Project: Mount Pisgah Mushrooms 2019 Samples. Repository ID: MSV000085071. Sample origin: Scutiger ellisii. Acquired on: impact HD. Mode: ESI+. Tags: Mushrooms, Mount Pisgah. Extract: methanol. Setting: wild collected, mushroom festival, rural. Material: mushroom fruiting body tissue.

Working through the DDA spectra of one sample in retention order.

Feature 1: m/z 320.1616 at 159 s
119.011 4; 120.056 3; 121.077 2; 126.001 3; 136.039 100 C7H6NO2+; 137.024 17 C7H5O3+; 139.027 3; 238.082 2; 258.123 4; 276.133 3; 302.149 7 C16H20N3O3+ loss of H2O
Call: Level 4: C16H22N3O4+.

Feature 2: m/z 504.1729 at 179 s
121.005 2; 137.038 6; 165.035 7 C9H6FO2+; 226.082 2; 294.112 54; 295.116 11; 312.123 100 C19H14N5+; 313.126 18; 320.092 12; 321.095 3; 338.104 18; 339.107 5; 426.139 2; 504.172 6 C21H21F3N9O3+ (precursor)
Call: Ion C21H21F3N9O3+; neutral C21H20F3N9O3, RDBE 15; structure open.

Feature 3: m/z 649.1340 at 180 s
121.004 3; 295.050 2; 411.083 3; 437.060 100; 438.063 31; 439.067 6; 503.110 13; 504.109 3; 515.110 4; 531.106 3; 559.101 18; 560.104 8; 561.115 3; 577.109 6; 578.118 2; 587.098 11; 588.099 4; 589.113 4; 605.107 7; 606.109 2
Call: Not annotated.

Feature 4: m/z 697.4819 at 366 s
81.042 7; 93.043 2; 95.059 9; 107.060 3; 109.077 6; 121.077 3; 123.093 5; 133.078 3; 135.094 5; 137.113 4; 147.096 3; 149.111 4; 154.991 4; 161.111 3; 175.126 4; 231.193 2; 245.212 8 C14H29O3+; 263.224 20; 264.227 3; 319.251 3; 337.263 14; 338.270 3; 543.469 2; 575.506 4; 579.362 2; 596.480 2; 597.485 6 C39H65O4+ loss of H5O4P; 598.482 3; 599.503 100 C39H67O4+ loss of H3PO4; 600.506 39; 601.512 13; 602.516 2; 659.287 13; 660.295 4; 694.462 4; 695.457 4
Call: Likely formula C39H69O8P ([M+H]+, ion C39H70O8P+). Estimated probability 0.93.

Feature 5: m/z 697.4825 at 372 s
67.025 3; 81.042 4; 93.044 3; 95.060 8; 97.075 3; 107.060 3; 109.076 8; 119.064 2; 123.093 4; 133.078 4; 135.095 6; 137.110 3; 147.098 4; 149.111 6; 154.989 5 C6H4O3P+; 161.113 4; 163.127 5; 173.000 2; 175.130 3; 184.055 6; 245.212 8 C14H29O3+; 263.224 18; 264.229 4; 319.250 3; 337.264 18; 338.270 5; 523.446 2; 561.485 7 C36H65O4+; 575.503 2; 597.485 15 C39H65O4+ loss of H5O4P; 598.493 7; 599.502 100 C39H67O4+ loss of H3PO4; 600.506 47; 601.513 14; 694.438 2; 695.460 6
Call: Likely formula C39H69O8P ([M+H]+, ion C39H70O8P+). Estimated probability 0.94.

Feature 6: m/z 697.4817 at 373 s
67.025 2; 81.042 7; 95.059 7; 98.957 3; 109.077 4; 121.076 5; 123.094 4; 137.110 4; 145.079 3; 147.096 3; 149.109 3; 151.127 4; 154.990 8 C6H4O3P+; 161.108 3; 163.127 3; 173.000 2; 189.145 3; 245.211 9 C14H29O3+; 260.223 3; 261.209 4; 263.223 21 C14H31O4+; 264.227 4; 319.257 3; 337.264 17; 338.270 5; 561.490 5 C36H65O4+; 575.505 3; 597.485 9 C39H65O4+ loss of H5O4P; 598.484 8; 599.503 100 C39H67O4+ loss of H3PO4; 600.506 43; 601.510 8; 602.515 3; 695.471 5
Call: Likely formula C39H69O8P ([M+H]+, ion C39H70O8P+). Estimated probability 0.93.

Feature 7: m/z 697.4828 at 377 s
67.023 3; 81.043 5; 95.058 7; 109.076 10; 119.062 2; 121.077 4; 123.094 3; 135.096 4; 137.110 5; 147.096 3; 149.113 2; 151.127 3; 154.990 5 C6H4O3P+; 161.112 4; 173.002 2; 175.129 2; 177.144 2; 245.211 6 C14H29O3+; 263.224 19; 264.226 3; 337.265 17; 338.270 4; 353.263 2; 369.230 2; 561.486 6 C36H65O4+; 575.506 2; 576.520 3; 597.483 7; 598.493 3; 599.426 2; 599.501 100 C39H67O4+ loss of H3PO4; 600.505 49; 601.512 12; 695.456 3
Call: Likely formula C39H69O8P ([M+H]+, ion C39H70O8P+). Estimated probability 0.93.

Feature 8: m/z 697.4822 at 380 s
81.042 5; 95.060 5; 105.045 3; 109.077 6; 119.062 3; 121.077 5; 123.094 5; 133.078 3; 135.094 4; 137.106 2; 147.096 3; 151.127 2; 154.989 5 C6H4O3P+; 161.112 5; 163.127 5; 173.001 4; 175.127 4; 189.145 2; 245.212 5 C14H29O3+; 263.224 25; 264.227 4; 319.255 2; 337.264 20; 338.268 5; 561.492 2; 575.498 3; 597.482 8; 598.492 5; 599.502 100 C39H67O4+ loss of H3PO4; 600.506 42; 601.512 13; 602.526 2; 694.484 11; 695.485 9
Call: Likely formula C39H69O8P ([M+H]+, ion C39H70O8P+). Class: Glycerophospholipids. Estimated probability 0.93.

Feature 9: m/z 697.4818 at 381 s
81.041 4; 83.057 3; 95.059 9; 97.075 3; 99.054 2; 107.061 2; 109.077 8; 113.072 2; 119.061 3; 121.078 4; 123.093 8; 133.075 2; 135.094 3; 137.110 3; 149.112 3; 154.989 7 C6H4O3P+; 161.112 5; 163.126 3; 173.004 3; 175.129 5; 245.214 5; 263.223 19; 264.229 4; 319.249 3; 337.265 19; 338.268 5; 339.275 3; 561.488 6 C36H65O4+; 575.499 4; 597.482 9; 598.484 5; 599.502 100 C39H67O4+ loss of H3PO4; 600.504 50; 601.511 14; 602.519 4; 695.460 2
Call: Likely formula C39H69O8P ([M+H]+, ion C39H70O8P+). Estimated probability 0.94.

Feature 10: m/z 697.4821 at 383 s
79.026 2; 81.042 6; 83.058 3; 95.059 8; 109.077 4; 121.075 4; 123.094 3; 133.079 2; 135.094 4; 137.109 4; 149.111 4; 151.126 4; 154.990 5 C6H4O3P+; 163.128 4; 175.129 3; 177.145 3; 184.052 2; 245.211 6 C14H29O3+; 263.225 17; 264.227 3; 319.253 3; 337.264 18; 338.268 3; 437.319 3; 561.492 2; 575.495 3; 597.485 6 C39H65O4+ loss of H5O4P; 598.486 5; 599.503 100 C39H67O4+ loss of H3PO4; 600.506 48; 601.511 14; 602.515 2; 695.463 2
Call: Likely formula C39H69O8P ([M+H]+, ion C39H70O8P+). Class: Glycerophospholipids. Estimated probability 0.93.

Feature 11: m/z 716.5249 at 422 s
81.043 3; 95.060 6; 109.076 4; 120.942 3; 123.093 4; 135.094 2; 239.223 8; 245.211 5 C14H29O3+; 262.240 5; 263.224 9; 306.268 5; 313.262 3; 337.264 4; 575.502 100 C37H67O4+; 576.505 37; 577.512 18; 578.519 3; 599.503 31; 600.506 11; 601.523 3; 621.486 19 C34H70O7P+ loss of C5H5NO; 622.488 7
Call: PE 34:2, C39H74NO8P, [M+H]+; phosphatidylethanolamine by its class-specific fragments. Only the total of carbons and double bonds is known.

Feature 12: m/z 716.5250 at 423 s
81.042 4; 83.058 3; 95.059 7; 109.076 5; 120.942 4; 121.079 3; 123.093 3; 133.079 2; 135.094 2; 137.110 3; 149.113 2; 161.113 3; 239.223 7; 245.212 3; 262.240 7; 263.224 10 C17H29NO+•; 306.267 5; 313.266 3; 337.262 5; 575.502 100 C37H67O4+; 576.506 43; 577.512 15; 578.518 5; 599.504 29; 600.508 11; 601.510 2; 621.485 19 C34H70O7P+ loss of C5H5NO; 622.492 7
Call: Fragments are those of a phosphatidylethanolamine. Mass fits PE 34:2, C39H74NO8P, as [M+H]+.

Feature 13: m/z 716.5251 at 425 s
71.057 2; 81.043 4; 95.060 5; 107.059 2; 109.078 3; 120.943 4; 123.094 4; 137.110 3; 147.096 2; 161.112 3; 175.129 3; 239.222 9; 245.217 3; 262.240 3; 263.224 11 C17H29NO+•; 282.267 2; 306.270 6; 313.264 3; 337.264 5; 338.267 2; 575.503 100 C37H67O4+; 576.506 45; 577.513 17; 578.521 3; 599.502 27; 600.504 11; 601.506 2; 621.486 17 C34H70O7P+ loss of C5H5NO; 622.489 5
Call: Fragments are those of a phosphatidylethanolamine. Mass fits PE 34:2, C39H74NO8P, as [M+H]+.

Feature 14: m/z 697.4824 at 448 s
81.041 7; 95.059 15; 97.075 6; 98.958 4; 120.940 3; 121.076 9; 135.093 4; 137.110 5; 139.088 5; 147.096 5; 161.112 8; 173.002 5; 243.199 4; 245.209 4; 246.223 4; 261.210 6; 262.211 4; 263.221 6 C14H31O4+; 265.241 4; 299.303 3; 317.236 5; 319.250 6 C17H35O5+; 337.266 11; 339.278 5; 505.435 4; 525.471 5; 575.499 14; 576.506 10; 597.485 27 C39H65O4+ loss of H5O4P; 598.485 18; 599.503 100 C39H67O4+ loss of H3PO4; 600.507 49; 601.510 10; 694.477 3; 695.465 17; 697.474 13 C39H70O8P+ (precursor)
Call: Likely formula C39H69O8P ([M+H]+, ion C39H70O8P+). Estimated probability 0.90.

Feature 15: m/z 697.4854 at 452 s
81.043 5; 109.077 12; 120.943 11; 123.093 5; 125.079 4; 133.078 8; 137.112 6; 149.113 9; 154.989 4 C6H4O3P+; 161.112 7; 163.127 10; 187.144 5; 217.177 5; 243.190 4; 244.201 4; 245.217 5; 261.203 5; 263.223 16; 313.255 4; 337.264 10; 338.266 5; 339.278 6; 381.307 5; 439.206 5; 537.264 5; 575.508 21; 576.507 9; 593.341 7; 597.490 30 C39H65O4+ loss of H5O4P; 598.492 19; 599.504 100 C39H67O4+ loss of H3PO4; 600.505 39; 601.516 14 C39H69O4+ loss of HO4P; 631.484 7; 694.447 4; 695.471 12
Call: Likely formula C39H69O8P ([M+H]+, ion C39H70O8P+). Class: Glycerophospholipids. Estimated probability 0.90.

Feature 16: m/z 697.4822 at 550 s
81.042 4; 93.043 4; 95.060 5; 97.076 3; 98.960 2; 109.076 9; 120.943 9; 121.076 3; 123.092 7; 135.094 3; 137.109 6; 147.095 5; 151.127 2; 153.105 3; 154.988 5; 161.112 3; 173.004 2; 175.127 3; 245.212 8 C14H29O3+; 263.225 21; 264.227 3; 337.267 13; 338.268 3; 439.223 3; 574.493 4; 575.503 18 C37H67O4+; 576.507 8; 596.463 3; 597.484 27; 598.494 10 C39H66O4+•; 599.503 100 C39H67O4+ loss of H3PO4; 600.506 45; 601.512 17; 602.521 4; 694.459 3; 695.465 12
Call: Likely formula C39H69O8P ([M+H]+, ion C39H70O8P+). Estimated probability 0.93.

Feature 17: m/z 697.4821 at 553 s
81.042 3; 95.059 8; 109.078 6; 119.061 2; 120.943 6; 121.078 2; 123.093 5; 133.081 3; 135.095 3; 137.110 4; 147.096 3; 154.989 5 C6H4O3P+; 161.113 4; 163.128 4; 175.129 3; 189.146 2; 226.940 3; 245.210 6; 246.217 2; 263.224 20; 264.231 3; 319.251 2; 337.264 17; 338.268 6; 575.504 12 C37H67O4+; 576.506 5; 577.516 2; 596.468 3; 597.486 15 C39H65O4+ loss of H5O4P; 598.494 6; 599.503 100 C39H67O4+ loss of H3PO4; 600.507 38; 601.512 11; 695.462 8
Call: Likely formula C39H69O8P ([M+H]+, ion C39H70O8P+). Estimated probability 0.94.

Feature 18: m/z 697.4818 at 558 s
81.042 4; 93.043 3; 95.059 7; 107.061 2; 109.077 6; 119.059 3; 121.077 3; 123.093 6; 133.077 5; 135.095 3; 137.111 3; 147.094 2; 149.111 3; 154.990 3; 161.113 4; 163.128 4; 175.133 2; 245.213 4; 263.223 20 C14H31O4+; 264.224 4; 319.252 3; 337.264 16; 338.266 4; 575.503 3; 576.507 3; 597.486 8 C39H65O4+ loss of H5O4P; 598.490 3; 599.504 100 C39H67O4+ loss of H3PO4; 600.507 46; 601.512 10; 602.507 2; 695.455 3
Call: Likely formula C39H69O8P ([M+H]+, ion C39H70O8P+). Class: Glycerophospholipids. Estimated probability 0.94.
